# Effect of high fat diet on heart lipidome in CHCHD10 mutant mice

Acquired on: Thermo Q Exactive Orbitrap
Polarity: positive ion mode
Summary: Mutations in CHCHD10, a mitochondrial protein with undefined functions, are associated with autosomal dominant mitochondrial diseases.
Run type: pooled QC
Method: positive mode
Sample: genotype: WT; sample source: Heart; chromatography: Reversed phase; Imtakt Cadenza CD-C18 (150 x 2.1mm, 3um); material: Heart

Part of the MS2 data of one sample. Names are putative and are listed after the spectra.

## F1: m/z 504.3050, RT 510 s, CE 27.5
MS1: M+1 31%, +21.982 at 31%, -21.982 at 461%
120.966 6
175.096 5
195.003 5 C3H9NaO6P+
213.112 14
231.122 11
313.273 15
341.304 19 C21H41O3+
443.253 22 C21H41NaO6P+ (loss of C2H7NO)
461.263 100 C21H43NaO7P+ (loss of C2H5N)
469.352 5
504.301 7 C23H48NNaO7P+ precursor
## F2: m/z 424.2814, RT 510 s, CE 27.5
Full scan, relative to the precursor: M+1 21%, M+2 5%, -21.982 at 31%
52.932 10
53.014 10
57.070 12 C4H9+
58.065 11 C3H8N+
89.059 100
95.085 16 C7H11+
96.992 99 C4HO3+
100.100 11
105.070 70 C8H9+
110.000 14 C3H5KNO+
123.117 12 C9H15+
133.086 99
177.112 15
184.074 17
239.148 29
347.907 15
413.697 13
## F3: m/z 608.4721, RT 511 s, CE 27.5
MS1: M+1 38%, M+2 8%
89.060 8
133.086 7
309.278 100 C20H37O2+
## F4: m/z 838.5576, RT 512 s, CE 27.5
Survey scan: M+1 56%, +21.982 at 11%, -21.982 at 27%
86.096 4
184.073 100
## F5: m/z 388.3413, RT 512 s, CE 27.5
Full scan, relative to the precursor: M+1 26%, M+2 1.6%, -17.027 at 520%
57.070 13 C4H9+
71.085 20 C5H11+
101.060 16 C5H9O2+
111.044 22 C6H7O2+
129.054 90 C6H9O3+
147.065 100 C6H11O4+
## F6: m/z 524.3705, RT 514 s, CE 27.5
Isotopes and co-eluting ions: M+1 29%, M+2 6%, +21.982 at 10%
86.096 7 C5H12N+
104.107 79 C5H14NO+
184.073 100
506.360 8 C26H53NO6P+ (loss of H2O)
524.370 11 C26H55NO7P+ precursor
## F7: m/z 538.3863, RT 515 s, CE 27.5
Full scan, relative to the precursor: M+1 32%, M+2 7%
86.096 6 C5H12N+
104.107 74 C5H14NO+
184.073 100
283.263 10 C18H35O2+
520.373 8 C27H55NO6P+ (loss of H2O)
538.387 14 C27H57NO7P+ precursor
## F8: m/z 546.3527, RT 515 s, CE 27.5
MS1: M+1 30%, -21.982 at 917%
86.096 14 C5H12N+
104.107 100 C5H14NO+
146.981 15 C2H5NaO4P+
341.305 13 C21H41O3+
487.279 97 C23H45NaO7P+ (loss of C3H9N)
546.349 4 C26H54NNaO7P+ precursor
## F9: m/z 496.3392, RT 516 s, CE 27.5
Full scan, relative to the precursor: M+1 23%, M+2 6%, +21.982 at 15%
62.060 10 C2H8NO+
86.096 8 C5H12N+
89.060 18
104.107 72 C5H14NO+
133.086 9
184.073 100
355.320 43 C22H43O3+
478.327 8 C24H49NO6P+ (loss of H2O)
496.340 14 C24H51NO7P+ precursor
## F10: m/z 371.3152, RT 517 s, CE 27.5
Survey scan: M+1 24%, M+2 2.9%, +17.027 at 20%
57.070 17 C4H9+ (piece *CCCC)
71.086 27 C5H11+
101.060 32 C5H9O2+
111.044 36 C6H7O2+
129.054 100 C6H9O3+
147.065 93 C6H11O4+
## F11: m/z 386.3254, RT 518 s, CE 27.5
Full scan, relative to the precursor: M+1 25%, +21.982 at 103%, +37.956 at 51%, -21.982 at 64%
57.070 5 C4H9+
123.080 6 C8H11O+
129.054 7 C6H9O3+
203.061 5
282.293 6
386.324 100 C22H44NO4+ precursor
## F12: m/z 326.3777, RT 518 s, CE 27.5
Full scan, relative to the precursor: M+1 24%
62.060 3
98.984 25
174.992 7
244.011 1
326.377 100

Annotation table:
F1 (504.3050): [M+Na]+ of C23H48NO7P. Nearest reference: LPE 18:0; the fit is partial. Belongs to lysophosphatidylethanolamine.
F2 (424.2814): The ion is C22H43KNO4+. This ion alone may not settle the call.
F3 (608.4721): Ion C32H66NO9+, likely [M+NH4]+ of C32H62O9; structure open. Class: Fatty Acyls.
Possible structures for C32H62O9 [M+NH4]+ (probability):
CCCCCCCCC=CCCCCCCCC(=O)OCCOCCOCCOCCOCCOCCOCCO (in silico): 0.21
something else: 0.79
F4 (838.5576): No confident match or formula.
F5 (388.3413): The ion is C22H46NO4+. Class: Fatty Acyls. Confidence 1.00.
F6 (524.3705): [M+H]+ of LPC 18:0, C26H54NO7P (rule-based lipid annotation).
F7 (538.3863): lysophosphatidylcholine; LPC 19:0; C27H56NO7P; [M+H]+.
F8 (546.3527): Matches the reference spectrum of LPC 18:0: C26H54NO7P, ion [M+Na]+. (lysophosphatidylcholine)
F9 (496.3392): The ion is C24H51NO7P+. Class: Glycerophospholipids. Confidence 1.00.
F10 (371.3152): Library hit: Di(2-ethylhexyl) adipate; C22H42O4; [M+H]+; CCCCC(CC)COC(=O)CCCCC(=O)OCC(CC)CCCC. Class: Fatty Acyls.
F11 (386.3254): The ion is C22H44NO4+. Confidence 0.92.
Possible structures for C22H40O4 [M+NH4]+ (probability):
Octadecyl fumarate, CCCCCCCCCCCCCCCCCCOC(=O)C=CC(=O)O: 0.26
6-O-cyclobutyl 1-O-dodecyl hexanedioate, CCCCCCCCCCCCOC(=O)CCCCC(=O)OC1CCC1: 0.03
something else: 0.71
F12 (326.3777): Not annotated.
